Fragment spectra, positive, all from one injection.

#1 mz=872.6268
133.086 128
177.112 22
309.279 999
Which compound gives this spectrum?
C44H90NO15+; most likely C44H86O15 as [M+NH4]+. No structure assigned. Retention 1442 s.
Chance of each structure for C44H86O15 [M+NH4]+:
20% CCCCCCCCC=CCCCCCCCC(=O)OCCOCCOCCOCCOCCOCCOCCOCCOCCOCCOCCOCCOCCO (in silico)
80% other
Annotated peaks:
133.086 C6H13O3+
309.279 C20H37O2+

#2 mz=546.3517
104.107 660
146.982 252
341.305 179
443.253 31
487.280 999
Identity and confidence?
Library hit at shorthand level: LPC 18:0 | C26H54NO7P | [M+Na]+. Class: lysophosphatidylcholine. Retention 1474 s.
Annotated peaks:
104.107 C5H14NO+
146.982 C2H5NaO4P+
341.305 C21H41O3+
443.253 C21H41NaO6P+ (C5H13NO lost)
487.280 C23H45NaO7P+ (C3H9N lost)

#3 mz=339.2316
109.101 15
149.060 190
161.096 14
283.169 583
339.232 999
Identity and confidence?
Composition C23H31O2+; not identified further. Retention 1484 s.
Annotated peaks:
149.060 C9H9O2+ (C14H22 lost)
283.169 C19H23O2+ (C4H8 lost)
339.232 C23H31O2+ (precursor)

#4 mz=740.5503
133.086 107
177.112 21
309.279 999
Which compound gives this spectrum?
C38H78NO12+; most likely C38H74O12 as [M+NH4]+. No structure assigned. Class: Fatty Acyls. Retention 1494 s.
Chance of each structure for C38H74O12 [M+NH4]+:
22% CCCCCCCCC=CCCCCCCCC(=O)OCCOCCOCCOCCOCCOCCOCCOCCOCCOCCO (in silico)
78% other
Annotated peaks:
133.086 C6H13O3+
309.279 C20H37O2+

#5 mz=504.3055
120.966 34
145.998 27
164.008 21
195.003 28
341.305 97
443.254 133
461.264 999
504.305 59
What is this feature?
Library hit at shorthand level: LPE 18:0 | C23H48NO7P | [M+Na]+. (lysophosphatidylethanolamine). Retention 1510 s.
Annotated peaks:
145.998 C2H6NNaO3P+
164.008 C2H8NNaO4P+
195.003 C3H9NaO6P+
341.305 C21H41O3+ (C2H7NNaO4P lost)
443.254 C21H41NaO6P+ (C2H7NO lost)
461.264 C21H43NaO7P+ (C2H5N lost)
504.305 C23H48NNaO7P+ (precursor)

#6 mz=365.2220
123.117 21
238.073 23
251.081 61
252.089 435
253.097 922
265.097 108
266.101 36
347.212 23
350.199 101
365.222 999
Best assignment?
C23H29N2O2+; most likely C23H28N2O2 as [M+H]+. No structure assigned. Retention 1542 s.
Chance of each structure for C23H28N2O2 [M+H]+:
48% 1-(methylamino)-4-(octylamino)anthracene-9,10-dione, CCCCCCCCNc1ccc(NC)c2c1C(=O)c1ccccc1C2=O
3% 1-(2-ethylhexylamino)-4-(methylamino)anthracene-9,10-dione, CCCCC(CC)CNc1ccc(NC)c2c1C(=O)c1ccccc1C2=O
49% other
Annotated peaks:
251.081 C15H11N2O2+ (C8H18 lost)
252.089 C15H12N2O2+•
253.097 C15H13N2O2+ (C8H16 lost)
265.097 C16H13N2O2+ (C7H16 lost)
350.199 C22H26N2O2+•
365.222 C23H29N2O2+ (precursor)

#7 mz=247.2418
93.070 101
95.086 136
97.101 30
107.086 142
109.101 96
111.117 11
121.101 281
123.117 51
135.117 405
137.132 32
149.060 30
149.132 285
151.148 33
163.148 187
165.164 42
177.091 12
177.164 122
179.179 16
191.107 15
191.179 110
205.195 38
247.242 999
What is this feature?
Composition C18H31+; not identified further. Retention 1552 s.
Annotated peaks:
93.070 C7H9+ (C11H22 lost)
95.086 C7H11+ (C11H20 lost)
97.101 C7H13+ (C11H18 lost)
107.086 C8H11+ (C10H20 lost)
109.101 C8H13+ (C10H18 lost)
121.101 C9H13+ (C9H18 lost)
123.117 C9H15+ (C9H16 lost)
135.117 C10H15+ (C8H16 lost)
137.132 C10H17+ (C8H14 lost)
149.132 C11H17+ (C7H14 lost)
151.148 C11H19+ (C7H12 lost)
163.148 C12H19+ (C6H12 lost)
165.164 C12H21+ (C6H10 lost)
177.164 C13H21+ (C5H10 lost)
191.179 C14H23+ (C4H8 lost)
205.195 C15H25+ (C3H6 lost)
247.242 C18H31+ (precursor)

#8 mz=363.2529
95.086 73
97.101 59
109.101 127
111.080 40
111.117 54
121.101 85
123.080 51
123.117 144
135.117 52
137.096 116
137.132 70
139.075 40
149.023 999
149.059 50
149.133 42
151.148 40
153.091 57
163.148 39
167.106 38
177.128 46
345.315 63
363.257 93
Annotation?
C22H35O4+; most likely C22H34O4 as [M+H]+. No structure assigned. Class: Benzene and substituted derivatives. Retention 1671 s.
Annotated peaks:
95.086 C7H11+
97.101 C7H13+
109.101 C8H13+
111.080 C7H11O+
111.117 C8H15+
121.101 C9H13+
123.080 C8H11O+
123.117 C9H15+
135.117 C10H15+
137.096 C9H13O+
137.132 C10H17+
149.023 C8H5O3+
149.059 C9H9O2+
149.133 C11H17+
151.148 C11H19+
153.091 C9H13O2+
177.128 C12H17O+ (C10H18O3 lost)
363.257 C22H35O4+ (precursor)

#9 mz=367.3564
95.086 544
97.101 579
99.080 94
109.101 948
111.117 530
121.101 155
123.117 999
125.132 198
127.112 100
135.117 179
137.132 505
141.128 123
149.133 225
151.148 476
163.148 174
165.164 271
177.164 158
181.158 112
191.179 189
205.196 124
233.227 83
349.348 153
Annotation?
C24H47O2+; most likely C24H46O2 as [M+H]+. No structure assigned. Retention 1718 s.
Annotated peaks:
95.086 C7H11+
97.101 C7H13+
99.080 C6H11O+
109.101 C8H13+
111.117 C8H15+
121.101 C9H13+
123.117 C9H15+
125.132 C9H17+
127.112 C8H15O+
135.117 C10H15+
137.132 C10H17+
141.128 C9H17O+
149.133 C11H17+
151.148 C11H19+
163.148 C12H19+
165.164 C12H21+
177.164 C13H21+ (C11H26O2 lost)
181.158 C12H21O+ (C12H26O lost)
191.179 C14H23+ (C10H24O2 lost)
349.348 C24H45O+ (H2O lost)

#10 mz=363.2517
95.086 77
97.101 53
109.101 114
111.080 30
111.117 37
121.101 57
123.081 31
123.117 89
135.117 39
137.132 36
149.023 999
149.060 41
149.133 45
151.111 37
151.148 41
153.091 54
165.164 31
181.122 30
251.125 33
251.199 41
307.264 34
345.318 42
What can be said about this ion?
C22H35O4+; most likely C22H34O4 as [M+H]+. No structure assigned. Class: Benzene and substituted derivatives. Retention 1735 s.
Annotated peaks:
95.086 C7H11+
97.101 C7H13+
109.101 C8H13+
121.101 C9H13+
123.117 C9H15+
149.023 C8H5O3+
149.060 C9H9O2+
149.133 C11H17+
151.148 C11H19+
153.091 C9H13O2+

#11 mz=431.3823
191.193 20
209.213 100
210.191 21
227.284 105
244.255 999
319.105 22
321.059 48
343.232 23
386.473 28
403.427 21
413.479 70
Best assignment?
No annotation. Retention 1751 s.

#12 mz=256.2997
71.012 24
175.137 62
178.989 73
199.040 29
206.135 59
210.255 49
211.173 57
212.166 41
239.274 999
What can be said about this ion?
Composition C17H38N+; not identified further. Class: Organonitrogen compounds. Retention 1792 s.
Annotated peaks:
239.274 C17H35+ (NH3 lost)

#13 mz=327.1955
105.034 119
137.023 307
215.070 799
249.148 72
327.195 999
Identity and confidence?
Octabenzone, CCCCCCCCOc1ccc(C(=O)c2ccccc2)c(O)c1; C21H26O3, [M+H]+. No standard was run. Class: Benzene and substituted derivatives. Retention 1798 s.
Chance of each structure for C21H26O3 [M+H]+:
94% Octabenzone, CCCCCCCCOc1ccc(C(=O)c2ccccc2)c(O)c1
6% other
Annotated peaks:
105.034 C7H5O+ benzoyl
137.023 C7H5O3+ (C14H22 lost)
215.070 C13H11O3+ (piece *Oc1ccc(C(=O)c2ccccc2)c(O)c1)
249.148 C15H21O3+ (C6H6 lost)
327.195 C21H27O3+ (precursor)

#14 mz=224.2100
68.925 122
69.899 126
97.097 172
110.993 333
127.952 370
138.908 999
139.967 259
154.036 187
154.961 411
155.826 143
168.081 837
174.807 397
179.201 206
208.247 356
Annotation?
Not annotated. Retention 2016 s.

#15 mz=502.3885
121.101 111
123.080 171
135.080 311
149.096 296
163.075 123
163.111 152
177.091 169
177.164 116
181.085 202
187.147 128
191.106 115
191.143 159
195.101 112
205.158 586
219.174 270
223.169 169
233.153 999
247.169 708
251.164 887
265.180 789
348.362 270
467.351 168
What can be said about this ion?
Level 4: C31H52NO4+. Retention 2107 s.
Annotated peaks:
121.101 C9H13+
123.080 C8H11O+
135.080 C9H11O+
149.096 C10H13O+
163.075 C10H11O2+
163.111 C11H15O+
177.091 C11H13O2+
177.164 C13H21+
181.085 C10H13O3+
187.147 C14H19+
191.106 C12H15O2+
191.143 C13H19O+
195.101 C11H15O3+
205.158 C14H21O+
219.174 C15H23O+
223.169 C14H23O2+
233.153 C15H21O2+
247.169 C16H23O2+
251.164 C15H23O3+
265.180 C16H25O3+
348.362 C24H46N+ (C7H6O4 lost)
467.351 C31H47O3+ (H2O + NH3 lost)

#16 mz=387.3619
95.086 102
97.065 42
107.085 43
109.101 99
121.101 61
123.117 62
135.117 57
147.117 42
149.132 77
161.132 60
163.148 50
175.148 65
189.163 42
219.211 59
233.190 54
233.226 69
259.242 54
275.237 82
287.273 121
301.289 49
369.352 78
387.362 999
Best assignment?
Composition C27H47O+; not identified further. Class: Steroids and steroid derivatives. Retention 2206 s.
Annotated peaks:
95.086 C7H11+
97.065 C6H9O+
107.085 C8H11+
109.101 C8H13+
121.101 C9H13+
123.117 C9H15+
135.117 C10H15+
147.117 C11H15+
149.132 C11H17+
161.132 C12H17+
163.148 C12H19+
175.148 C13H19+
189.163 C14H21+ (C13H26O lost)
219.211 C16H27+ (C11H20O lost)
233.190 C16H25O+ (C11H22 lost)
233.226 C17H29+ (C10H18O lost)
259.242 C19H31+ (C8H16O lost)
275.237 C19H31O+ (C8H16 lost)
287.273 C21H35+ (C6H12O lost)
301.289 C22H37+ (C5H10O lost)
369.352 C27H45+ (H2O lost)
387.362 C27H47O+ (precursor)

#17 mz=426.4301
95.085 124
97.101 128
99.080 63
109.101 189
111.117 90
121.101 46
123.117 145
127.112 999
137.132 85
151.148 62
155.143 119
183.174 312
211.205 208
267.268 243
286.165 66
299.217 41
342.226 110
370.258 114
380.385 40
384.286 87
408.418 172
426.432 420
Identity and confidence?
Level 4: C27H55NO2 | [M+H]+. Retention 2306 s.
Annotated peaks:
95.085 C7H11+
97.101 C7H13+
99.080 C6H11O+
109.101 C8H13+
111.117 C8H15+
121.101 C9H13+
123.117 C9H15+
127.112 C8H15O+
137.132 C10H17+
151.148 C11H19+
155.143 C10H19O+
183.174 C12H23O+
211.205 C14H27O+
267.268 C18H35O+ (C9H21NO lost)
426.432 C27H56NO2+ (precursor)

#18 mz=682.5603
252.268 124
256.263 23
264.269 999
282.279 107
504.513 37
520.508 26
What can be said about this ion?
C40H76NO7+; most likely C40H77NO8 as [M+H-H2O]+. No structure assigned. Retention 2568 s.
Annotated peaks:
252.268 C17H34N+
264.269 C18H34N+
282.279 C18H36NO+

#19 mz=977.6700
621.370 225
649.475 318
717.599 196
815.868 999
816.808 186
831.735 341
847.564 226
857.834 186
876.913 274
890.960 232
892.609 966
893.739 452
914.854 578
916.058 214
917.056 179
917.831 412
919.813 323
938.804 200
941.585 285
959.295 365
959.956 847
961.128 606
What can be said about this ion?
No confident match or formula. Retention 2605 s.

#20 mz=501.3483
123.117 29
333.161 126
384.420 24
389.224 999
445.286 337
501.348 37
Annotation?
C31H50O3P+; most likely C31H49O3P as [M+H]+. No structure assigned. Class: Benzene and substituted derivatives. Retention 2766 s.
Annotated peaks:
333.161 C19H26O3P+ (C12H24 lost)
389.224 C23H34O3P+ (C8H16 lost)
445.286 C27H42O3P+ (C4H8 lost)
501.348 C31H50O3P+ (precursor)

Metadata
Organism: Homo sapiens
MS platform: LTQ Orbitrap Velos
Study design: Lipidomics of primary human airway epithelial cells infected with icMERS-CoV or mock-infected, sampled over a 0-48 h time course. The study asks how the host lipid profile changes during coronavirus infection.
Time: 0 h
Material: primary human airway epithelial cells
Treatment: icMERS-CoV infection
Method: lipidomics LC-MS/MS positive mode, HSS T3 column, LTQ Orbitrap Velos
Data set: Primary human airway epithelial cells lipidome response to an icMERS coronavirus MHAE003
